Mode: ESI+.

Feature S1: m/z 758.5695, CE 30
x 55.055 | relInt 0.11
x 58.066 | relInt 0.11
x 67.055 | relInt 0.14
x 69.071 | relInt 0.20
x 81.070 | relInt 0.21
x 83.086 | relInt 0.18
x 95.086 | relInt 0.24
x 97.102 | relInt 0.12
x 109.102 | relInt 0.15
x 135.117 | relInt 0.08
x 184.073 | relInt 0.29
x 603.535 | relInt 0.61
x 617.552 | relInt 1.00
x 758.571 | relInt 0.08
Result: Main product ions: 617.552 C40H73O4+, 603.535 C39H71O4+, 184.073 C5H15NO4P+, 95.086 C7H11+, 81.070 C6H9+, 69.071 C5H9+. Ion formula C42H81NO8P+; adduct and structure open. Class: Glycerophospholipids. (p = 1.00).

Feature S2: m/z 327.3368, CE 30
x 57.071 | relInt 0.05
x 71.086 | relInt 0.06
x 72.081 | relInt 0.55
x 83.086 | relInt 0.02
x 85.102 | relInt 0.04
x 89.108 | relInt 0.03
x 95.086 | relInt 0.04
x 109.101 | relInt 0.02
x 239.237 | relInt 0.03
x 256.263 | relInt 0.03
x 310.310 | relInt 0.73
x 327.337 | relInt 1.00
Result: Fragments: 72.081 C4H10N+, 71.086 C5H11+, 57.071 C4H9+. [M+H]+, C20H42N2O, C(CCCCCCCCC)CCCCCC(=O)NCCCCN, palmitoylputrescine [level 2] Chain, branch and double-bond positions are not determined. Class: Lipids and lipid-like molecules > Fatty Acyls.

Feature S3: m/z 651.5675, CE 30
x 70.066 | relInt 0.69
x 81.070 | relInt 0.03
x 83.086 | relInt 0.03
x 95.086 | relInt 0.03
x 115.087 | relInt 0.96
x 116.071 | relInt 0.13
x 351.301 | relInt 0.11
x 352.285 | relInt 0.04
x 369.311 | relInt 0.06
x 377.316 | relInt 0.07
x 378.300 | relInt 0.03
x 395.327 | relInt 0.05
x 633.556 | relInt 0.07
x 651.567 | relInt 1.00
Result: C39H75N2O5+; most likely C39H74N2O5 as [M+H]+. No structure assigned. Class: Carboxylic acids and derivatives. (p = 0.98).
Chance of each structure for C39H74N2O5 [M+H]+: 0.12 CCCCCCCCC=CCCCCCCCC(=O)OC(CCCCCCCCCCCCC)CC(=O)NC(CCCN)C(=O)O (in silico); 0.08 CCCCCCCCC=CCCCCCCCC(=O)OC(CCCCCCCC)CCCCCCC(=O)NC(CCCN)C(=O)O; 0.05 CCCCCCC=CCCCCCCCC(=O)OC(CCCCCCCCC)CCCCCCCC(=O)NC(CCCN)C(=O)O; 0.75 something else

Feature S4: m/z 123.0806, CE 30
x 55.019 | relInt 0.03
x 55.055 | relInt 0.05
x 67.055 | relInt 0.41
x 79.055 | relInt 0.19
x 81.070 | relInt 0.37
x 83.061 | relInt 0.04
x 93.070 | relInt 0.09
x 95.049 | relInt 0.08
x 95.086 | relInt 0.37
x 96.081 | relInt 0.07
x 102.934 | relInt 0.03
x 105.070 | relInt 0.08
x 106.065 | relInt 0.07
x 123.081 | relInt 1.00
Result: Fragments: 95.086 C7H11+, 81.070 C6H9+, 67.055 C5H7+. Ion formula C8H11O+; adduct and structure open. (p = 1.00).

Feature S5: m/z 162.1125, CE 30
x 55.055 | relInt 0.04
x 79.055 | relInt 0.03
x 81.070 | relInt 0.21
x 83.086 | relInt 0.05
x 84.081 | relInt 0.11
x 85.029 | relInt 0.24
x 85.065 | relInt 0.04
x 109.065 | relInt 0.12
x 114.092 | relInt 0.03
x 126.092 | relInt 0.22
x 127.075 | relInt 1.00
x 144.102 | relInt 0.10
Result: Ion formula C7H16NO3+; adduct and structure open. (p = 1.00).

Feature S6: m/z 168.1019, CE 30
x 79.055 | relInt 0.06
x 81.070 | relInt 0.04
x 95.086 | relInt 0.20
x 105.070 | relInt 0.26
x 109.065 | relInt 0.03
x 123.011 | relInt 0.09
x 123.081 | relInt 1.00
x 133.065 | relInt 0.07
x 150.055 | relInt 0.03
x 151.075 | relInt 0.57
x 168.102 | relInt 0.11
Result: Main product ions: 151.075 C9H11O2+, 123.081 C8H11O+, 105.070 C8H9+, 95.086 C7H11+. Ion formula C9H14NO2+; adduct and structure open. (p = 1.00).

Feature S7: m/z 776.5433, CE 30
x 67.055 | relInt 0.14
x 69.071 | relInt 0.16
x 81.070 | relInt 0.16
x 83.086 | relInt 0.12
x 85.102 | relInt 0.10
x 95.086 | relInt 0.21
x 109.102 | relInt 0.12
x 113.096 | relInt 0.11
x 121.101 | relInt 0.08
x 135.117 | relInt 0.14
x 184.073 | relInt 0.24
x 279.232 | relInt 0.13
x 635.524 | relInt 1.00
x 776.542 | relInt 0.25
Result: Assigned ions: 635.524 C39H71O6+, 184.073 C5H15NO4P+. Ion formula C41H79NO10P+; adduct and structure open. Class: Glycerophospholipids. (p = 1.00).

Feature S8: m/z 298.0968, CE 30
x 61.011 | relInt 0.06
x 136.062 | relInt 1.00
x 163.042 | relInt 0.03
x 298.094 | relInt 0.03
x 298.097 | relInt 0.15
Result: Marker ions: 136.062 protonated adenine. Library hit: 5'-methylthioadenosine; C11H15N5O3S; [M+H]+; CSCC1OC(n2cnc3c(N)ncnc32)C(O)C1O. (5-deoxyribonucleosides).

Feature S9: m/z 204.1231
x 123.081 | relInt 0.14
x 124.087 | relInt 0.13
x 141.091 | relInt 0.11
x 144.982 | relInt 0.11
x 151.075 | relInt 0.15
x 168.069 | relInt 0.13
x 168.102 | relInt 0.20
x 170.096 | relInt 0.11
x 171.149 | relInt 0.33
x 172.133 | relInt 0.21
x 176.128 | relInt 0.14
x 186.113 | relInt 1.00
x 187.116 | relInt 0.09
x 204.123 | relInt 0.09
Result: Fragments: 186.113 C9H16NO3+, 168.102 C9H14NO2+, 151.075 C9H11O2+, 123.081 C8H11O+. Ion formula C9H18NO4+; adduct and structure open. (p = 0.99).

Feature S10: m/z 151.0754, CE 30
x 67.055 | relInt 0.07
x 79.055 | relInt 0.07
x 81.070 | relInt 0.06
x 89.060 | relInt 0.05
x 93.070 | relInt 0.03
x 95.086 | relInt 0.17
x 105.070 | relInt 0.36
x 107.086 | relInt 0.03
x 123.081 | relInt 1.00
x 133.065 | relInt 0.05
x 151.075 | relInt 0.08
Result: Fragment formulas: 123.081 C8H11O+, 105.070 C8H9+, 95.086 C7H11+, 79.055 C6H7+. Ion formula C9H11O2+; adduct and structure open. (p = 1.00).

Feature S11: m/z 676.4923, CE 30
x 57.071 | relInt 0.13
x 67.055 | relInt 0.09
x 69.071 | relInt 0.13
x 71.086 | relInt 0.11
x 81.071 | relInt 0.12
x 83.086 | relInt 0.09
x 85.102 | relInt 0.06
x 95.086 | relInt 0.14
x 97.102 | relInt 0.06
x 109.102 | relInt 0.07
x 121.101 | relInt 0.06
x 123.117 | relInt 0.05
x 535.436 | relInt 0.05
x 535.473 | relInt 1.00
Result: Assigned ions: 535.473 C34H63O4+, 95.086 C7H11+, 69.071 C5H9+, 57.071 C4H9+. Level 3: PE 31:1 | C36H70NO8P | [M+H]+.

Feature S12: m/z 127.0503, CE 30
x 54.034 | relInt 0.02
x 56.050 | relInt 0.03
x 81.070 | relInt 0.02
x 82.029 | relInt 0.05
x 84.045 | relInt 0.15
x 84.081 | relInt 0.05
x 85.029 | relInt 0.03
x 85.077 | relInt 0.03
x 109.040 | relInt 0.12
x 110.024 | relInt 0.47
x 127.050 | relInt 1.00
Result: Neutral losses: H3N (ammonia) to 110.024. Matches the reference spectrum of Thymine. Formula C5H6N2O2, ion [M+H]+, structure Cc1cnc(O)nc1O. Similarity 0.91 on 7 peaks.

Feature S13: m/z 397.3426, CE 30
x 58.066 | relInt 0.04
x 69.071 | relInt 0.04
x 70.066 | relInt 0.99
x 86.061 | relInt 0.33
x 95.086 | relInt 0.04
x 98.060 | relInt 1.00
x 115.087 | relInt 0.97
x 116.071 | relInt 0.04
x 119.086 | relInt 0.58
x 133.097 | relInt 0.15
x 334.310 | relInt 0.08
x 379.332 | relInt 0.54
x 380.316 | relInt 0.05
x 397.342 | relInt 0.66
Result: Peaks explained: 98.060 C5H8NO+, 70.066 C4H8N+. C23H45N2O3+; most likely C23H44N2O3 as [M+H]+. No structure assigned. Class: Carboxylic acids and derivatives. (p = 0.87).

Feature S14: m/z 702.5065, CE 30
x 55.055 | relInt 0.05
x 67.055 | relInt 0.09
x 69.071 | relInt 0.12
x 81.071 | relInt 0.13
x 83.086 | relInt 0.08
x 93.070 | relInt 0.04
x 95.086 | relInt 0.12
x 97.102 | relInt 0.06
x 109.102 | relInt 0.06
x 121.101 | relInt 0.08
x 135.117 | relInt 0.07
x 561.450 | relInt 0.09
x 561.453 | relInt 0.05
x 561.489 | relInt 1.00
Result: Assigned ions: 561.489 C36H65O4+, 81.071 C6H9+. PE 33:2, C38H72NO8P, [M+H]+; phosphatidylethanolamine by its class-specific fragments.

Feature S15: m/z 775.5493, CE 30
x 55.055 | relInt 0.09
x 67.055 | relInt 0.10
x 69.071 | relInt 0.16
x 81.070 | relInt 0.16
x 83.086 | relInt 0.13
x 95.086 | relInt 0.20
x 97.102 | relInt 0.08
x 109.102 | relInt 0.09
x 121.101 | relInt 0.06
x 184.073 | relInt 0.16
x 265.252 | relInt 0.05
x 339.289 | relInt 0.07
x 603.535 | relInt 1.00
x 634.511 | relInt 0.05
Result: Assigned ions: 603.535 C39H71O4+, 95.086 C7H11+, 81.070 C6H9+. C42H80O10P+; most likely C42H79O10P as [M+H]+. No structure assigned. Class: Glycerophospholipids. (p = 0.91).

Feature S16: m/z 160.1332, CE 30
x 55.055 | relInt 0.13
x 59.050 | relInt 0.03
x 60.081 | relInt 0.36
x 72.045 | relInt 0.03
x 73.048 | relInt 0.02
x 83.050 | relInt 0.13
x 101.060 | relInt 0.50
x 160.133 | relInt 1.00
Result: Fragment formulas: 101.060 C5H9O2+, 83.050 C5H7O+, 60.081 C3H10N+, 55.055 C4H7+. Ion formula C8H18NO2+; adduct and structure open. (p = 1.00).

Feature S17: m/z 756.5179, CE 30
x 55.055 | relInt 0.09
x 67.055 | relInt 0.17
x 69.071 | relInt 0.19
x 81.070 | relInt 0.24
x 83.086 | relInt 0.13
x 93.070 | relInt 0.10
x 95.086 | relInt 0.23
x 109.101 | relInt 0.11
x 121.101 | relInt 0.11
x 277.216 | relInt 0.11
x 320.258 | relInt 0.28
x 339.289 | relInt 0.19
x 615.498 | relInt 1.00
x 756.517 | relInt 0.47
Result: Peaks explained: 615.498 C39H67O5+, 81.070 C6H9+. Ion formula C41H75NO9P+; adduct and structure open. Class: Glycerophospholipids. (p = 0.98).

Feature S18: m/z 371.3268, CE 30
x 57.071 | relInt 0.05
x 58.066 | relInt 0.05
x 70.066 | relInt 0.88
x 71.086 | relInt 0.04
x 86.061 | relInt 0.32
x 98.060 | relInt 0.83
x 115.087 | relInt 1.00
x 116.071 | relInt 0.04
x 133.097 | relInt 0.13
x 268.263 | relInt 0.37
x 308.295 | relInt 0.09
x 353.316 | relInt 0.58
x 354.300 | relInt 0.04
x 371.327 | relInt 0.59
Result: Assigned ions: 353.316 C21H41N2O2+, 268.263 C17H34NO+, 115.087 C5H11N2O+, 98.060 C5H8NO+, 86.061 C4H8NO+, 70.066 C4H8N+. Ion formula C21H43N2O3+; adduct and structure open. (p = 1.00).

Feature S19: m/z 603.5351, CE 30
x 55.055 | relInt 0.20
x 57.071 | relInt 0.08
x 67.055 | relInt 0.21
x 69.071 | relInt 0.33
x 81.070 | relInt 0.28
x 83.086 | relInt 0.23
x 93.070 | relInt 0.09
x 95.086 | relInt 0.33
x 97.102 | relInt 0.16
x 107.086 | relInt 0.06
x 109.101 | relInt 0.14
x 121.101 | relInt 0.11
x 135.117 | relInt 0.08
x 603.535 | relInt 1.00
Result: Fragment formulas: 95.086 C7H11+, 81.070 C6H9+, 69.071 C5H9+. C39H71O4+; most likely C39H72O5 as [M+H-H2O]+. No structure assigned. Class: Glycerolipids. (p = 0.95).

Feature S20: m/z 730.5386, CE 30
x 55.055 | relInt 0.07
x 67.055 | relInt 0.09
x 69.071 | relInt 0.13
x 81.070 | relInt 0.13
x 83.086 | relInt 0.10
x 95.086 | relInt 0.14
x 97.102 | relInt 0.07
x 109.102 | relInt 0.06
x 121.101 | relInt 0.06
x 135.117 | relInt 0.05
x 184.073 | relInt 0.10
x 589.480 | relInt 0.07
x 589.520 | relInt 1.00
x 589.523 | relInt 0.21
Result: Fragments: 589.520 C38H69O4+, 95.086 C7H11+. Ion formula C40H77NO8P+; adduct and structure open. (p = 1.00).

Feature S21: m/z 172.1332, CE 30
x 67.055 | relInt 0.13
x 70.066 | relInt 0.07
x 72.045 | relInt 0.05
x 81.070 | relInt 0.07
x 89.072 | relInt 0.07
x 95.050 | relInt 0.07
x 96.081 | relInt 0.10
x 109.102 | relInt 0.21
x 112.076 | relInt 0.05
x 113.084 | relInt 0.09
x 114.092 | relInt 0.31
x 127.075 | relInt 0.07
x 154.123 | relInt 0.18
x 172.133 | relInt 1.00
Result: Fragment formulas: 154.123 C9H16NO+, 127.075 C7H11O2+, 114.092 C6H12NO+, 109.102 C8H13+, 96.081 C6H10N+, 67.055 C5H7+. Ion formula C9H18NO2+; adduct and structure open. (p = 1.00).

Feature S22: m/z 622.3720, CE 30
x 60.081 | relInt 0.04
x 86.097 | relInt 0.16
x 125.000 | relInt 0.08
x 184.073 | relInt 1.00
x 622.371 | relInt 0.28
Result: Fragments: 184.073 C5H15NO4P+, 125.000 C2H6O4P+, 86.097 C5H12N+. Ion formula C30H57NO10P+; adduct and structure open. Class: Glycerophospholipids. (p = 0.97).

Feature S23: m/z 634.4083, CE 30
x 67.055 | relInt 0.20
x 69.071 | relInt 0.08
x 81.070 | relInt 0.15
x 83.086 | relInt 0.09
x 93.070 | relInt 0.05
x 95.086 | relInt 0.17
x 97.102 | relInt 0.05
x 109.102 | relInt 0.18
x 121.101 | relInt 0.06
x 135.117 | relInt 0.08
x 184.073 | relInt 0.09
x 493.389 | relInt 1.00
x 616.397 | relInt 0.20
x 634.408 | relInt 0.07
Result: Fragment formulas: 493.389 C30H53O5+, 67.055 C5H7+. Ion formula C32H61NO9P+; adduct and structure open. Class: Glycerophospholipids. (p = 1.00).

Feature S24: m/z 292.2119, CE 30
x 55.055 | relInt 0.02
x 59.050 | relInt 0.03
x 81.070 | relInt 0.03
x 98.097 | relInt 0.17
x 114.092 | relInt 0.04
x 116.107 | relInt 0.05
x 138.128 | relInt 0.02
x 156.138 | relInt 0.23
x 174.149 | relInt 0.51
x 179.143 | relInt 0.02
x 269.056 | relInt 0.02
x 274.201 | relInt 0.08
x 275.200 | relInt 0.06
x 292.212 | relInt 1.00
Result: Peaks explained: 274.201 C14H28NO4+, 174.149 C9H20NO2+, 156.138 C9H18NO+, 116.107 C6H14NO+, 114.092 C6H12NO+, 98.097 C6H12N+. Ion formula C14H30NO5+; adduct and structure open. (p = 0.94).

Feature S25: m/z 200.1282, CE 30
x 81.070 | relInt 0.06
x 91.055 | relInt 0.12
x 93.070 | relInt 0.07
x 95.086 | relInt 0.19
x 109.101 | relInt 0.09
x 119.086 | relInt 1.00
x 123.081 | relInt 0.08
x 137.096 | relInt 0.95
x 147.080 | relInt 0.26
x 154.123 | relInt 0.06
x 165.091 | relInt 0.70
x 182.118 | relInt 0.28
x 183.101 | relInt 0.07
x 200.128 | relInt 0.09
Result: Assigned ions: 165.091 C10H13O2+, 137.096 C9H13O+, 119.086 C9H11+. Ion formula C10H18NO3+; adduct and structure open. (p = 1.00).

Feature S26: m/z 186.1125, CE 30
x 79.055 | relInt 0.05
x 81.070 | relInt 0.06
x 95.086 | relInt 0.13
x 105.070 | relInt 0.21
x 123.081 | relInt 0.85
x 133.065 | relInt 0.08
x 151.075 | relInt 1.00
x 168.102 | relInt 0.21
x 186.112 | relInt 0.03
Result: Ion formula C9H16NO3+; adduct and structure open. (p = 1.00).

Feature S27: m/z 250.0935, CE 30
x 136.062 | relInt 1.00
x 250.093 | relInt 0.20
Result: Ion formula C10H12N5O3+; adduct and structure open. (p = 1.00).
Chance of each structure: 0.30 Adenosine, Nc1ncnc2c1ncn2C1OC(CO)C(O)C1O as [M+H-H2O]+; 0.07 Nc1ncnc2c1ncn2C1OC(CO)=CC1O as [M+H]+; 0.05 5-(6-aminopurin-9-yl)-3-hydroxyoxolane-2-carbaldehyde, Nc1ncnc2c1ncn2C1CC(O)C(C=O)O1 as [M+H]+; 0.58 something else

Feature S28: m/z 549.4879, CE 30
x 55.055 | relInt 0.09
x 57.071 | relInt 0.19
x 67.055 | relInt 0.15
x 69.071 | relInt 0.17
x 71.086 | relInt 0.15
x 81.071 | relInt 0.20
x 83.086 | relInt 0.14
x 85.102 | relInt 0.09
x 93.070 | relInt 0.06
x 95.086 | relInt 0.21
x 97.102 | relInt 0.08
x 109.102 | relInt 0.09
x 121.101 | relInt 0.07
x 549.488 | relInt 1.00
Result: Main product ions: 95.086 C7H11+, 81.071 C6H9+, 69.071 C5H9+, 57.071 C4H9+. Ion formula C35H65O4+; adduct and structure open. Class: Glycerolipids. (p = 1.00).

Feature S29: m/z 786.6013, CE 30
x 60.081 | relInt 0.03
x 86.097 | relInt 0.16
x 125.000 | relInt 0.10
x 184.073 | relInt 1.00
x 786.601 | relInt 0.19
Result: Fragments: 184.073 C5H15NO4P+, 86.097 C5H12N+. Level 3: PC 36:2 | C44H84NO8P | [M+H]+.

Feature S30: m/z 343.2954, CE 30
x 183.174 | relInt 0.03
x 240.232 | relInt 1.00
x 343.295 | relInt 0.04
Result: Assigned ions: 240.232 C15H30NO+, 183.174 C12H23O+. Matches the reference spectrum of Lauramidopropyl betaine. Formula C19H38N2O3, ion [M+H]+, structure CCCCCCCCCCCC(=O)NCCC[N+](C)(C)CC(=O)[O-]. The spectrum does not place double bonds or branches.
